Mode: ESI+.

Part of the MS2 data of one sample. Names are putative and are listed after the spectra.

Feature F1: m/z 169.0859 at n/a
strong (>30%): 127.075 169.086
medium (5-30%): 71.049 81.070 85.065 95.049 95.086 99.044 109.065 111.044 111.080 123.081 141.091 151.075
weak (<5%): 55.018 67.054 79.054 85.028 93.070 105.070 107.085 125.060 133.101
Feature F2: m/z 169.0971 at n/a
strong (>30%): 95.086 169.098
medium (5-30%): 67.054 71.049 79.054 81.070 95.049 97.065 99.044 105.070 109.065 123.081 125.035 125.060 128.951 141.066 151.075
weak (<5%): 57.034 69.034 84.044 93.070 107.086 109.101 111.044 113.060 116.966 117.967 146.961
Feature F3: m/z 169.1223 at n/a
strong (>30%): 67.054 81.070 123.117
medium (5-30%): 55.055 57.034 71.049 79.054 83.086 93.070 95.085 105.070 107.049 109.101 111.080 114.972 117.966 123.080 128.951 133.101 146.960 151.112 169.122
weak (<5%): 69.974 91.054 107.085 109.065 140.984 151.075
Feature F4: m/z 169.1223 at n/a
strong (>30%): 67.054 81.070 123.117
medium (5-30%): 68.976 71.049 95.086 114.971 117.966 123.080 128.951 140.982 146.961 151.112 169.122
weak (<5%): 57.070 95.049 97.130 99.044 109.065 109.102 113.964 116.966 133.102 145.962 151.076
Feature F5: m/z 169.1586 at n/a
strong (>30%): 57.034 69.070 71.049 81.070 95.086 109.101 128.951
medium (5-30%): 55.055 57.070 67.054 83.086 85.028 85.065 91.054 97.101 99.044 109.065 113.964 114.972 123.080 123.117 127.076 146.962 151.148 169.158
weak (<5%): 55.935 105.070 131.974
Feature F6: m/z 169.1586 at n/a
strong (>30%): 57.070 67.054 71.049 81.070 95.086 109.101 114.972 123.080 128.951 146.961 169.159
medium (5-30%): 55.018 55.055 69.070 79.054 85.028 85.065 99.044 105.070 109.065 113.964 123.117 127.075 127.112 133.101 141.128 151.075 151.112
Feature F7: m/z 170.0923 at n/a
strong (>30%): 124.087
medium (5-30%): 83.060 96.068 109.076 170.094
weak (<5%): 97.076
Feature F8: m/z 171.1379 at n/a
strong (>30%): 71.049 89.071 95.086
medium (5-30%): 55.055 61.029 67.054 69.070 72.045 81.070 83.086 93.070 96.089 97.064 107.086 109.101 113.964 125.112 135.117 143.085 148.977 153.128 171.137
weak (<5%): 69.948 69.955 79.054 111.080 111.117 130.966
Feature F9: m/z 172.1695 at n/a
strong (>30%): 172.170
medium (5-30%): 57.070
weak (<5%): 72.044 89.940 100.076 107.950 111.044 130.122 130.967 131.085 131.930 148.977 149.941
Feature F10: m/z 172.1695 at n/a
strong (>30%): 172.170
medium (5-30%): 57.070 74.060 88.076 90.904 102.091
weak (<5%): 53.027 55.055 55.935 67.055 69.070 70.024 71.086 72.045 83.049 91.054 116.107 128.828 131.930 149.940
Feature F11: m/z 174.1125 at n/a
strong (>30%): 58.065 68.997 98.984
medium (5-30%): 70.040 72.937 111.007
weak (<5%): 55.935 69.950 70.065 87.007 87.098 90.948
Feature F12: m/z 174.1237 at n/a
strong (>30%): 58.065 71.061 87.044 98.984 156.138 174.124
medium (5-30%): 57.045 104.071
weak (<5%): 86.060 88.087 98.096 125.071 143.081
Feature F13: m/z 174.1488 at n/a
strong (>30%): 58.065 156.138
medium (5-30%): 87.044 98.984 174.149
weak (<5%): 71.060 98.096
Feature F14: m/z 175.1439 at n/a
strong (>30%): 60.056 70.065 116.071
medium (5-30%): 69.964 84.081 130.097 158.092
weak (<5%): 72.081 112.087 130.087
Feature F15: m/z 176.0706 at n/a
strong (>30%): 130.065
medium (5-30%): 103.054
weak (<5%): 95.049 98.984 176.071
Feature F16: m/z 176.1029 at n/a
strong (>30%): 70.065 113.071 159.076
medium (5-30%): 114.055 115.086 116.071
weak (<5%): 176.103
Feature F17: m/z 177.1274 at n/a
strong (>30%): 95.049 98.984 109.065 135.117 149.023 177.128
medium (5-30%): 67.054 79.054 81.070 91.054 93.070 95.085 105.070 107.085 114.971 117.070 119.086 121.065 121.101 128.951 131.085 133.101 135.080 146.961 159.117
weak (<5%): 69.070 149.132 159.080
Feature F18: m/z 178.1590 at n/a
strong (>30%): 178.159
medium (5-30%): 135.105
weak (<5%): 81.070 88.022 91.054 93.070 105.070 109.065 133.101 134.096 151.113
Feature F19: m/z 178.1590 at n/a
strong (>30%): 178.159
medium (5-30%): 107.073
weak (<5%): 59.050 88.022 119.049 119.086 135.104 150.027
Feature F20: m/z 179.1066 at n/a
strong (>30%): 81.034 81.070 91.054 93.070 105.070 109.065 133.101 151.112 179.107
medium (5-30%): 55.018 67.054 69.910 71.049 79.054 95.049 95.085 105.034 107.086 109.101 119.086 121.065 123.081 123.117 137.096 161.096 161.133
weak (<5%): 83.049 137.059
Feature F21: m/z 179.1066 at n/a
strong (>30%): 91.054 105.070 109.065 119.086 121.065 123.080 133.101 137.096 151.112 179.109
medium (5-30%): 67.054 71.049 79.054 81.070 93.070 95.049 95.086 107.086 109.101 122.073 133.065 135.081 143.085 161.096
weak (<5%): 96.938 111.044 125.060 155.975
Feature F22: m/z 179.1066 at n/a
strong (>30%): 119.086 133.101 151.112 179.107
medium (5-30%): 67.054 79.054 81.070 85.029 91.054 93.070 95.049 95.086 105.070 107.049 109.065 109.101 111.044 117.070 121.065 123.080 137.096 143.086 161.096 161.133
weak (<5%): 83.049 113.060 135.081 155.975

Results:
F1 (169.0859): Ion C9H13O3+, likely [M+H]+ of C9H12O3; structure open.
Annotated peaks: m/z 71.049 C4H7O+ (C5H6O2 lost); m/z 79.054 C6H7+ (C3H6O3 lost); m/z 81.070 C6H9+ (C3H4O3 lost); m/z 85.065 C5H9O+ (C4H4O2 lost); m/z 95.049 C6H7O+ (C3H6O2 lost); m/z 95.086 C7H11+ (C2H2O3 lost); m/z 99.044 C5H7O2+ (C4H6O lost); m/z 105.070 C8H9+ (CH2O2 + H2O lost); m/z 109.065 C7H9O+ (C2H4O2 lost); m/z 111.044 C6H7O2+ (C3H6O lost); m/z 111.080 C7H11O+ (C2H2O2 lost); m/z 123.081 C8H11O+ (CH2O2 lost); m/z 127.075 C7H11O2+ (C2H2O lost); m/z 141.091 C8H13O2+ (CO lost); m/z 151.075 C9H11O2+ (H2O lost); m/z 169.086 C9H13O3+ (precursor)
Ranked candidates for C9H12O3 [M+H]+: 3-methyl-4,7-dioxooct-2-enal, CC(=O)CCC(=O)C(C)=CC=O (0.06); 3-acetyl-4-methylhex-3-ene-2,5-dione, CC(=O)C(C)=C(C(C)=O)C(C)=O (0.05); 4-acetylhept-3-ene-2,6-dione, CC(=O)C=C(CC(C)=O)C(C)=O (0.04); CC(=O)C1=C(C)OC2OCCC12 (0.04); other (0.81)
F2 (169.0971): The ion is C8H13N2O2+. Estimated probability 0.99.
Annotated peaks: m/z 57.034 C3H5O+; m/z 67.054 C5H7+; m/z 69.034 C4H5O+; m/z 71.049 C4H7O+ (C4H6N2O lost); m/z 79.054 C6H7+ (C2H6N2O2 lost); m/z 81.070 C6H9+ (C2H4N2O2 lost); m/z 84.044 C4H6NO+ (C4H7NO lost); m/z 93.070 C7H9+ (CH4N2O2 lost); m/z 95.049 C6H7O+ (C2H6N2O lost); m/z 95.086 C7H11+ (CH2N2O2 lost); m/z 97.065 C6H9O+ (C2H4N2O lost); m/z 99.044 C5H7O2+ (C3H6N2 lost); m/z 109.065 C7H9O+ (CH4N2O lost); m/z 111.044 C6H7O2+ (C2H6N2 lost); m/z 113.060 C6H9O2+ (C2H4N2 lost); m/z 125.035 C5H5N2O2+ (C3H8 lost); m/z 125.060 C7H9O2+ (CH4N2 lost); m/z 141.066 C6H9N2O2+ (C2H4 lost); m/z 169.098 C8H13N2O2+ (precursor)
F3 (169.1223): The ion is C10H17O2+. Estimated probability 1.00.
Annotated peaks: m/z 55.055 C4H7+; m/z 57.034 C3H5O+; m/z 67.054 C5H7+; m/z 71.049 C4H7O+ (C6H10O lost); m/z 79.054 C6H7+ (C4H10O2 lost); m/z 81.070 C6H9+ (C4H8O2 lost); m/z 83.086 C6H11+ (C4H6O2 lost); m/z 91.054 C7H7+ (C3H10O2 lost); m/z 93.070 C7H9+ (C3H8O2 lost); m/z 95.085 C7H11+ (C3H6O2 lost); m/z 105.070 C8H9+ (C2H8O2 lost); m/z 107.049 C7H7O+ (C3H10O lost); m/z 107.085 C8H11+ (C2H6O2 lost); m/z 109.101 C8H13+ (C2H4O2 lost); m/z 111.080 C7H11O+ (C3H6O lost); m/z 123.080 C8H11O+ (C2H6O lost); m/z 123.117 C9H15+ (CH2O2 lost); m/z 133.101 C10H13+ (2 H2O lost); m/z 151.112 C10H15O+ (H2O lost); m/z 169.122 C10H17O2+ (precursor)
F4 (169.1223): The ion is C10H17O2+.
Annotated peaks: m/z 67.054 C5H7+; m/z 71.049 C4H7O+ (C6H10O lost); m/z 81.070 C6H9+ (C4H8O2 lost); m/z 95.086 C7H11+ (C3H6O2 lost); m/z 123.080 C8H11O+ (C2H6O lost); m/z 123.117 C9H15+ (CH2O2 lost); m/z 133.102 C10H13+ (2 H2O lost); m/z 151.112 C10H15O+ (H2O lost); m/z 169.122 C10H17O2+ (precursor)
F5 (169.1586): Ion C11H21O+, likely [M+H]+ of C11H20O; structure open.
Annotated peaks: m/z 55.055 C4H7+; m/z 57.034 C3H5O+; m/z 57.070 C4H9+; m/z 67.054 C5H7+; m/z 69.070 C5H9+; m/z 71.049 C4H7O+ (C7H14 lost); m/z 81.070 C6H9+ (C5H12O lost); m/z 83.086 C6H11+ (C5H10O lost); m/z 85.065 C5H9O+ (C6H12 lost); m/z 95.086 C7H11+ (C4H10O lost); m/z 97.101 C7H13+ (C4H8O lost); m/z 109.101 C8H13+ (C3H8O lost); m/z 123.117 C9H15+ (C2H6O lost); m/z 151.148 C11H19+ (H2O lost); m/z 169.158 C11H21O+ (precursor)
Ranked candidates for C11H20O [M+H]+: 4,8-Dimethylnona-3,7-dien-2-ol, CC(C)=CCCC(C)=CC(C)O (0.09); 5,7-dimethylnon-5-en-2-one, CCC(C)C=C(C)CCC(C)=O (0.07); 6,8-dimethylnon-5-en-2-one, CC(=O)CCC=C(C)CC(C)C (0.06); 5-methyldec-5-en-2-one, CCCCC=C(C)CCC(C)=O (0.06); other (0.72)
F6 (169.1586): The ion is C11H21O+. Estimated probability 1.00.
Annotated peaks: m/z 55.018 C3H3O+; m/z 55.055 C4H7+; m/z 57.070 C4H9+; m/z 67.054 C5H7+; m/z 69.070 C5H9+; m/z 71.049 C4H7O+ (C7H14 lost); m/z 79.054 C6H7+ (C5H14O lost); m/z 81.070 C6H9+ (C5H12O lost); m/z 85.065 C5H9O+ (C6H12 lost); m/z 95.086 C7H11+ (C4H10O lost); m/z 109.101 C8H13+ (C3H8O lost); m/z 123.117 C9H15+ (C2H6O lost); m/z 127.112 C8H15O+ (C3H6 lost); m/z 141.128 C9H17O+ (C2H4 lost); m/z 169.159 C11H21O+ (precursor)
F7 (170.0923): C7H11N3O2, seen as [M+H]+. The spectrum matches 1-Methyl-L-histidine, Cn1cnc(CC(N)C(=O)O)c1 (MSI level 2). Alternative with the same formula: 3-methylhistidine (Cn1cncc1CC(N)C(=O)O). Class: Organic acids and derivatives > Carboxylic acids and derivatives.
Annotated peaks: m/z 83.060 C4H7N2+ (C3H5NO2 lost); m/z 97.076 C5H9N2+ (C2H3NO2 lost); m/z 109.076 C6H9N2+ (CH3NO2 lost); m/z 124.087 C6H10N3+ (CH2O2 lost); m/z 170.094 C7H12N3O2+ (precursor)
F8 (171.1379): Ion C10H19O2+, likely [M+H]+ of C10H18O2; structure open. Estimated probability 0.95.
Annotated peaks: m/z 55.055 C4H7+; m/z 61.029 C2H5O2+; m/z 67.054 C5H7+; m/z 69.070 C5H9+; m/z 71.049 C4H7O+; m/z 81.070 C6H9+ (C4H10O2 lost); m/z 83.086 C6H11+ (C4H8O2 lost); m/z 93.070 C7H9+ (C3H10O2 lost); m/z 95.086 C7H11+ (C3H8O2 lost); m/z 97.064 C6H9O+ (C4H10O lost); m/z 107.086 C8H11+ (C2H8O2 lost); m/z 109.101 C8H13+ (C2H6O2 lost); m/z 135.117 C10H15+ (2 H2O lost); m/z 153.128 C10H17O+ (H2O lost); m/z 171.137 C10H19O2+ (precursor)
F9 (172.1695): Ion C10H22NO+, likely [M+H]+ of C10H21NO; structure open.
Annotated peaks: m/z 57.070 C4H9+; m/z 72.044 C3H6NO+; m/z 100.076 C5H10NO+ (C5H12 lost); m/z 130.122 C7H16NO+ (C3H6 lost); m/z 172.170 C10H22NO+ (precursor)
Ranked candidates for C10H21NO [M+H]+: WS-23, CNC(=O)C(C)(C(C)C)C(C)C (0.25); other (0.75)
F10 (172.1695): Ion C10H22NO+, likely [M+H]+ of C10H21NO; structure open.
Annotated peaks: m/z 55.055 C4H7+; m/z 57.070 C4H9+; m/z 69.070 C5H9+; m/z 71.086 C5H11+; m/z 74.060 C3H8NO+ (C7H14 lost); m/z 83.049 C5H7O+ (C5H15N lost); m/z 88.076 C4H10NO+ (C6H12 lost); m/z 102.091 C5H12NO+ (C5H10 lost); m/z 116.107 C6H14NO+ (C4H8 lost); m/z 172.170 C10H22NO+ (precursor)
Ranked candidates for C10H21NO [M+H]+: Decanamide, CCCCCCCCCC(N)=O (0.49); other (0.51)
F11 (174.1125): The ion is C8H16NO3+.
Annotated peaks: m/z 58.065 C3H8N+; m/z 68.997 C3HO2+
F12 (174.1237): Ion C7H16N3O2+, likely [M+H]+ of C7H15N3O2; structure open. Class: Carboxylic acids and derivatives. Estimated probability 0.99.
Annotated peaks: m/z 57.045 C2H5N2+; m/z 58.065 C3H8N+; m/z 71.061 C3H7N2+; m/z 86.060 C4H8NO+ (C3H8N2O lost); m/z 87.044 C4H7O2+ (C3H9N3 lost); m/z 98.096 C6H12N+ (CH4N2O2 lost); m/z 104.071 C4H10NO2+ (C3H6N2 lost); m/z 174.124 C7H16N3O2+ (precursor)
F13 (174.1488): Ion C9H20NO2+, likely [M+H]+ of C9H19NO2; structure open.
Annotated peaks: m/z 58.065 C3H8N+; m/z 87.044 C4H7O2+ (C5H13N lost); m/z 156.138 C9H18NO+ (H2O lost); m/z 174.149 C9H20NO2+ (precursor)
F14 (175.1439): The ion is C8H19N2O2+. Class: Carboxylic acids and derivatives. Estimated probability 1.00.
Annotated peaks: m/z 70.065 C4H8N+; m/z 84.081 C5H10N+ (C3H9NO2 lost); m/z 116.071 C5H10NO2+ (C3H9N lost)
F15 (176.0706): Ion C10H10NO2+, likely [M+H]+ of C10H9NO2; structure open.
Annotated peaks: m/z 103.054 C8H7+ (C2H3NO2 lost); m/z 130.065 C9H8N+ (CH2O2 lost); m/z 176.071 C10H10NO2+ (precursor)
Ranked candidates for C10H9NO2 [M+H]+: Indole-3-acetic acid, O=C(O)Cc1c[nH]c2ccccc12 (0.23); 3,4-dihydroisoquinoline-1-carboxylic acid, O=C(O)C1=NCCc2ccccc21 (0.04); other (0.73)
F16 (176.1029): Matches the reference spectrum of Citrulline. Formula C6H13N3O3, ion [M+H]+, structure NC(=O)NCCCC(N)C(=O)O. Compound class: Organic acids and derivatives > Carboxylic acids and derivatives.
Annotated peaks: m/z 70.065 C4H8N+; m/z 113.071 C5H9N2O+ (CH5NO2 lost); m/z 114.055 C5H8NO2+ (CH6N2O lost); m/z 115.086 C5H11N2O+ (CH3NO2 lost); m/z 116.071 C5H10NO2+ (*CCCC(N)C(=O)O); m/z 159.076 C6H11N2O3+ (NH3 lost); m/z 176.103 C6H14N3O3+ (precursor)
F17 (177.1274): The ion is C12H17O+.
Annotated peaks: m/z 67.054 C5H7+; m/z 69.070 C5H9+; m/z 79.054 C6H7+ (C6H10O lost); m/z 81.070 C6H9+ (C6H8O lost); m/z 91.054 C7H7+ (C5H10O lost); m/z 93.070 C7H9+ (C5H8O lost); m/z 95.049 C6H7O+ (C6H10 lost); m/z 95.085 C7H11+ (C5H6O lost); m/z 105.070 C8H9+ (C4H8O lost); m/z 107.085 C8H11+ (C4H6O lost); m/z 109.065 C7H9O+ (C5H8 lost); m/z 117.070 C9H9+ (C3H8O lost); m/z 119.086 C9H11+ (C3H6O lost); m/z 121.065 C8H9O+ (C4H8 lost); m/z 121.101 C9H13+ (C3H4O lost); m/z 131.085 C10H11+ (C2H6O lost); m/z 133.101 C10H13+ (C2H4O lost); m/z 135.080 C9H11O+ (C3H6 lost); m/z 135.117 C10H15+ (C2H2O lost); m/z 149.132 C11H17+ (CO lost); m/z 159.117 C12H15+ (H2O lost); m/z 177.128 C12H17O+ (precursor)
F18 (178.1590): The ion is C12H20N+. Estimated probability 0.97.
Annotated peaks: m/z 81.070 C6H9+ (C6H11N lost); m/z 91.054 C7H7+ (C5H13N lost); m/z 93.070 C7H9+ (C5H11N lost); m/z 105.070 C8H9+ (C4H11N lost); m/z 133.101 C10H13+ (C2H7N lost); m/z 134.096 C9H12N+ (C3H8 lost); m/z 135.105 C9H13N+•; m/z 178.159 C12H20N+ (precursor)
F19 (178.1590): Ion C12H20N+, likely [M+H]+ of C12H19N; structure open. Estimated probability 0.91.
Annotated peaks: m/z 107.073 C7H9N+•; m/z 119.086 C9H11+ (C3H9N lost); m/z 135.104 C9H13N+•; m/z 178.159 C12H20N+ (precursor)
Ranked candidates for C12H19N [M+H]+: 5-Hexyl-2-methylpyridine, CCCCCCc1ccc(C)nc1 (0.08); 2-methyl-6-(3-methylpentyl)pyridine, CCC(C)CCc1cccc(C)n1 (0.04); other (0.88)
F20 (179.1066): The ion is C11H15O2+.
Annotated peaks: m/z 55.018 C3H3O+; m/z 67.054 C5H7+; m/z 71.049 C4H7O+; m/z 79.054 C6H7+; m/z 81.034 C5H5O+ (C6H10O lost); m/z 81.070 C6H9+ (C5H6O2 lost); m/z 83.049 C5H7O+ (C6H8O lost); m/z 91.054 C7H7+ (C4H8O2 lost); m/z 93.070 C7H9+ (C4H6O2 lost); m/z 95.049 C6H7O+ (C5H8O lost); m/z 95.085 C7H11+ (C4H4O2 lost); m/z 105.034 C7H5O+ (C4H10O lost); m/z 105.070 C8H9+ (C3H6O2 lost); m/z 107.086 C8H11+ (C3H4O2 lost); m/z 109.065 C7H9O+ (C4H6O lost); m/z 109.101 C8H13+ (C3H2O2 lost); m/z 119.086 C9H11+ (C2H4O2 lost); m/z 121.065 C8H9O+ (C3H6O lost); m/z 123.081 C8H11O+ (C3H4O lost); m/z 123.117 C9H15+ (C2O2 lost); m/z 133.101 C10H13+ (CH2O2 lost); m/z 137.059 C8H9O2+ (C3H6 lost); m/z 137.096 C9H13O+ (C2H2O lost); m/z 151.112 C10H15O+ (CO lost); m/z 161.096 C11H13O+ (H2O lost); m/z 179.107 C11H15O2+ (precursor)
F21 (179.1066): [M+H]+ of C11H14O2; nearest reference C=CCc1cc(OC)c(O)cc1C, or a close isomer.
Annotated peaks: m/z 79.054 C6H7+; m/z 81.070 C6H9+ (C5H6O2 lost); m/z 91.054 C7H7+ (C4H8O2 lost); m/z 93.070 C7H9+ (C4H6O2 lost); m/z 95.049 C6H7O+ (C5H8O lost); m/z 105.070 C8H9+ (C3H6O2 lost); m/z 107.086 C8H11+ (C3H4O2 lost); m/z 109.101 C8H13+ (C3H2O2 lost); m/z 119.086 C9H11+ (C2H4O2 lost); m/z 121.065 C8H9O+ (C3H6O lost); m/z 123.080 C8H11O+ (C3H4O lost); m/z 133.101 C10H13+ (CH2O2 lost); m/z 135.081 C9H11O+ (C2H4O lost); m/z 137.096 C9H13O+ (C2H2O lost); m/z 143.085 C11H11+ (2 H2O lost); m/z 151.112 C10H15O+ (CO lost); m/z 161.096 C11H13O+ (H2O lost); m/z 179.109 C11H15O2+ (precursor)
F22 (179.1066): The ion is C11H15O2+.
Annotated peaks: m/z 67.054 C5H7+; m/z 79.054 C6H7+; m/z 81.070 C6H9+ (C5H6O2 lost); m/z 85.029 C4H5O2+ (C7H10 lost); m/z 91.054 C7H7+ (C4H8O2 lost); m/z 93.070 C7H9+ (C4H6O2 lost); m/z 95.049 C6H7O+ (C5H8O lost); m/z 95.086 C7H11+ (C4H4O2 lost); m/z 105.070 C8H9+ (C3H6O2 lost); m/z 107.049 C7H7O+ (C4H8O lost); m/z 109.065 C7H9O+ (C4H6O lost); m/z 109.101 C8H13+ (C3H2O2 lost); m/z 111.044 C6H7O2+ (C5H8 lost); m/z 113.060 C6H9O2+ (C5H6 lost); m/z 117.070 C9H9+ (C2H6O2 lost); m/z 119.086 C9H11+ (C2H4O2 lost); m/z 121.065 C8H9O+ (C3H6O lost); m/z 123.080 C8H11O+ (C3H4O lost); m/z 133.101 C10H13+ (CH2O2 lost); m/z 137.096 C9H13O+ (C2H2O lost); m/z 143.086 C11H11+ (2 H2O lost); m/z 151.112 C10H15O+ (CO lost); m/z 161.096 C11H13O+ (H2O lost); m/z 179.107 C11H15O2+ (precursor)
